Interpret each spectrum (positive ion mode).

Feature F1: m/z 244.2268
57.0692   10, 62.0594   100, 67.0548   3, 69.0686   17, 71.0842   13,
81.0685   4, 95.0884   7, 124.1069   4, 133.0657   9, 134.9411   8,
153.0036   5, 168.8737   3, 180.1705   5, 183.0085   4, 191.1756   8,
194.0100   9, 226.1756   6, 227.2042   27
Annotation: Lipid: NAE 12:0 (C14H29NO2, [M+H]+). The spectrum gives chain length, not branching or attachment site. Observed at 948 s.
Assigned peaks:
  57.0692 = C4H9+
  62.0594 = C2H8NO+

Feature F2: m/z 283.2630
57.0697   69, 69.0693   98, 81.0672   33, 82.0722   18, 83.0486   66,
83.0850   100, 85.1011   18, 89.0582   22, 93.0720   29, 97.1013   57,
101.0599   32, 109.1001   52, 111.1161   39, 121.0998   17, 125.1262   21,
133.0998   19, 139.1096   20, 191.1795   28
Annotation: The ion is C18H35O2+. Observed at 962 s.
Assigned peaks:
  57.0697 = C4H9+
  69.0693 = C5H9+
  83.0486 = C5H7O+
  83.0850 = C6H11+
  85.1011 = C6H13+
  97.1013 = C7H13+
  101.0599 = C5H9O2+
  109.1001 = C8H13+
  111.1161 = C8H15+

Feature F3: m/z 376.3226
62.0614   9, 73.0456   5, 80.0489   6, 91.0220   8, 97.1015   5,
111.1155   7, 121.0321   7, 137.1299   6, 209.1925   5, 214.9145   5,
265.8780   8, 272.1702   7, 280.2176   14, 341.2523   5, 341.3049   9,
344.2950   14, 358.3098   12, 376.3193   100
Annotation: Lipid: NAE 22:4 (C24H41NO2, [M+H]+). Double-bond position and branching are not determined. Observed at 963 s.
Assigned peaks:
  62.0614 = C2H8NO+
  80.0489 = C5H6N+
  97.1015 = C7H13+
  344.2950 = C23H38NO+ loss of CH4O
  358.3098 = C24H40NO+ loss of H2O
  376.3193 = C24H42NO2+ (precursor)

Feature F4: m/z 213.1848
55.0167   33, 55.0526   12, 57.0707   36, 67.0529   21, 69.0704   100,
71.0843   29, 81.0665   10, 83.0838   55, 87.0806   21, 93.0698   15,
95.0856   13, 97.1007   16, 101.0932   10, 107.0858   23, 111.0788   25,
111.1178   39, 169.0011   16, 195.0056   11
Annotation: The ion is C13H25O2+. Observed at 969 s.
Assigned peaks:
  55.0167 = C3H3O+
  57.0707 = C4H9+
  69.0704 = C5H9+
  87.0806 = C5H11O+
  93.0698 = C7H9+
  95.0856 = C7H11+
  97.1007 = C7H13+
  107.0858 = C8H11+
  111.1178 = C8H15+
Candidates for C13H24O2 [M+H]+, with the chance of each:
  delta-Tridecalactone, CCCCCCCCC1CCCC(=O)O1 0.11
  10-Undecen-1-yl acetate, C=CCCCCCCCCCOC(C)=O 0.06
  citronellyl propionate, CCC(=O)OCCC(C)CCC=C(C)C 0.04
  none of these 0.79

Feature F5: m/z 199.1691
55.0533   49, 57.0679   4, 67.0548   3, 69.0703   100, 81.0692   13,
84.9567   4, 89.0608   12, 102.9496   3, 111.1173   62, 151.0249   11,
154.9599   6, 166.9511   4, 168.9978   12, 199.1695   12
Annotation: The ion is C12H23O2+. Observed at 982 s.
Assigned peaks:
  55.0533 = C4H7+
  69.0703 = C5H9+
  81.0692 = C6H9+
  111.1173 = C8H15+ loss of C4H8O2
  199.1695 = C12H23O2+ (precursor)
Candidates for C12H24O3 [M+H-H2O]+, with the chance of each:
  CC(C)C(=O)OCC(C)(C)C(O)C(C)C 0.16
  none of these 0.84

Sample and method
MS platform: 6545 Q-TOF LC/MS
Sample: run type: blank
Title: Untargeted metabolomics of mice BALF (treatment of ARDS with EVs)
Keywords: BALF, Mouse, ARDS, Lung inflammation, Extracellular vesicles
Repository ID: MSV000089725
